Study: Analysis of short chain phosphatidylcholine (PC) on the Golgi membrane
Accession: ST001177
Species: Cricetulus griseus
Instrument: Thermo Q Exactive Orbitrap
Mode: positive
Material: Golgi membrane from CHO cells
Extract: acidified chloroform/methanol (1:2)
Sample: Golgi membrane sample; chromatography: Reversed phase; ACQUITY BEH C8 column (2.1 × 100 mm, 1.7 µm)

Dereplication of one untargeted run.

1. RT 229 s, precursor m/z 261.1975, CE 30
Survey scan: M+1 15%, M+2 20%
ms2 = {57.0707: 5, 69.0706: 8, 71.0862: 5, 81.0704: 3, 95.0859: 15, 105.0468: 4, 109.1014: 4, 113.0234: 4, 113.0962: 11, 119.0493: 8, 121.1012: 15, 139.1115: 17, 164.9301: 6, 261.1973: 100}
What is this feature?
Best formula C14H29O2P as [M+H]+; not identified further.

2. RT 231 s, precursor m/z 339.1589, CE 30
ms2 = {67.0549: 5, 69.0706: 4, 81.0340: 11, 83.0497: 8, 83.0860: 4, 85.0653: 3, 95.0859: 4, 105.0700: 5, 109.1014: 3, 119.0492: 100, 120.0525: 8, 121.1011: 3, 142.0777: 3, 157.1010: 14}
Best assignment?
C21H23O4+; most likely C21H22O4 as [M+H]+. No structure assigned. (p = 0.94).
Peak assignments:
67.0549 = C5H7+
69.0706 = C5H9+
81.0340 = C5H5O+
83.0497 = C5H7O+
95.0859 = C7H11+
105.0700 = C8H9+
119.0492 = C8H7O+
157.1010 = C12H13+

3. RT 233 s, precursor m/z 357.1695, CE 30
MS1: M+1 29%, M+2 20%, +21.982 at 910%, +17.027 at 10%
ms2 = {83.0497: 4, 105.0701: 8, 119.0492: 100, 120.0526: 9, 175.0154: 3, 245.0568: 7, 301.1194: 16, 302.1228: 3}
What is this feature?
C21H25O5+; most likely C21H24O5 as [M+H]+. No structure assigned. (p = 0.91).
Peak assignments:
105.0701 = C8H9+
119.0492 = C8H7O+

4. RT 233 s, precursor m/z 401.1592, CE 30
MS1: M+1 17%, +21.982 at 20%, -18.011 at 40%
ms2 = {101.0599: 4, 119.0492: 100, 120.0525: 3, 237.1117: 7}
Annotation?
C22H25O7+; most likely C22H24O7 as [M+H]+. No structure assigned. Likely class: Benzene and substituted derivatives. (p = 0.94).
Peak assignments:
119.0492 = C8H7O+
237.1117 = C13H17O4+

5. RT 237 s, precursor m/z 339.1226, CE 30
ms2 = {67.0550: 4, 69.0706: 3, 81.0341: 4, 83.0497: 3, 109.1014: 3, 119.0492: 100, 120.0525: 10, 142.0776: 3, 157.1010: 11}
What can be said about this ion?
C20H19O5+; most likely C20H18O5 as [M+H]+. No structure assigned. (p = 0.98).
Peak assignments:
81.0341 = C5H5O+
119.0492 = C8H7O+
157.1010 = C12H13+

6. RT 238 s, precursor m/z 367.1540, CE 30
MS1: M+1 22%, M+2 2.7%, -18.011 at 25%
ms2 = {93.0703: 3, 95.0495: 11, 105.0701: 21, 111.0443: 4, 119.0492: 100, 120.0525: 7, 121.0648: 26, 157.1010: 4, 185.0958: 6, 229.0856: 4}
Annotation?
Ion formula probably C22H23O5+. (p = 0.63).
Peak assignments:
95.0495 = C6H7O+
105.0701 = C8H9+
119.0492 = C8H7O+
121.0648 = C8H9O+
185.0958 = C13H13O+

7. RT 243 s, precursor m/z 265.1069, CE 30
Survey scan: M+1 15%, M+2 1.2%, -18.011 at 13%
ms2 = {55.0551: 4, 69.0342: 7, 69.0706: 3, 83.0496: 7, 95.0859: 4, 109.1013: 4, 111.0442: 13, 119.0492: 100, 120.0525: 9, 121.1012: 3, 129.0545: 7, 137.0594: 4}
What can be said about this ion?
Ion formula C14H17O5+; adduct and structure open. (p = 1.00).
Peak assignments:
55.0551 = C4H7+
69.0342 = C4H5O+
83.0496 = C5H7O+
111.0442 = C6H7O2+
119.0492 = C8H7O+
129.0545 = C6H9O3+

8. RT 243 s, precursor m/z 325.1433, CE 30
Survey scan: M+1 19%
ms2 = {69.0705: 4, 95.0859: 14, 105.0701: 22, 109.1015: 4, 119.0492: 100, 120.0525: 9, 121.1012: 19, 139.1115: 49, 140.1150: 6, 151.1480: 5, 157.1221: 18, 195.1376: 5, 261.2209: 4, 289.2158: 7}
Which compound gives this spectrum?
C20H21O4+; most likely C20H20O4 as [M+H]+. No structure assigned. (p = 0.93).
Peak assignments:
69.0705 = C5H9+
95.0859 = C7H11+
105.0701 = C8H9+
119.0492 = C8H7O+
121.1012 = C9H13+
139.1115 = C9H15O+
Ranked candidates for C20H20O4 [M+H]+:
[(E)-4-(4-methylbenzoyl)oxybut-2-enyl] 4-methylbenzoate, Cc1ccc(C(=O)OCC=CCOC(=O)c2ccc(C)cc2)cc1, p=26%
other, p=74%

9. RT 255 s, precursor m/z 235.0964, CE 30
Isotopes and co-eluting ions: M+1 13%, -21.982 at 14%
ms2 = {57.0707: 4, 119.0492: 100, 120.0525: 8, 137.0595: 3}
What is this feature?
Ion formula C13H15O4+; adduct and structure open. Likely class: Benzene and substituted derivatives. (p = 0.99).
Peak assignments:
119.0492 = C8H7O+

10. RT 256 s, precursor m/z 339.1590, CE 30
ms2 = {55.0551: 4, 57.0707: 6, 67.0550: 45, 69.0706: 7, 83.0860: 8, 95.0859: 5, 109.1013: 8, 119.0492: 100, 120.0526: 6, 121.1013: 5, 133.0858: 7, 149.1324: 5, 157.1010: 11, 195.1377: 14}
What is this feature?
C21H23O4+; most likely C21H22O4 as [M+H]+. No structure assigned. Likely class: Benzene and substituted derivatives. (p = 0.96).
Peak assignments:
55.0551 = C4H7+
57.0707 = C4H9+
67.0550 = C5H7+
69.0706 = C5H9+
83.0860 = C6H11+
95.0859 = C7H11+
109.1013 = C8H13+
119.0492 = C8H7O+
121.1013 = C9H13+
149.1324 = C11H17+
157.1010 = C12H13+

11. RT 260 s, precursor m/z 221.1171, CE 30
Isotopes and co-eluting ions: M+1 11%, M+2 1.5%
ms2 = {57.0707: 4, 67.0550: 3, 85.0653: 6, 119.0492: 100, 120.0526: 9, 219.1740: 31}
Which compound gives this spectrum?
C13H17O3+; most likely C13H16O3 as [M+H]+. No structure assigned. (p = 0.96).
Peak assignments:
57.0707 = C4H9+
85.0653 = C5H9O+
119.0492 = C8H7O+

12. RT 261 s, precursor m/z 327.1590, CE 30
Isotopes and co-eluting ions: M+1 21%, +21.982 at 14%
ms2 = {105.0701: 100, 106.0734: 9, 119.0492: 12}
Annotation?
C20H23O4+; most likely C20H22O4 as [M+H]+. No structure assigned. (p = 0.90).
Peak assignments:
105.0701 = C8H9+
119.0492 = C8H7O+
Ranked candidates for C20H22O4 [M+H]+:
Cc1ccc(C2OCC3OC(c4ccc(C)cc4)OCC3O2)cc1 (in silico), p=10%
Cc1ccc(C2OCC3(COC(c4ccccc4)OC3)CO2)cc1, p=8%
Cc1ccccc1C1OCC2OC(c3ccccc3C)OCC2O1 (in silico), p=3%
other, p=79%
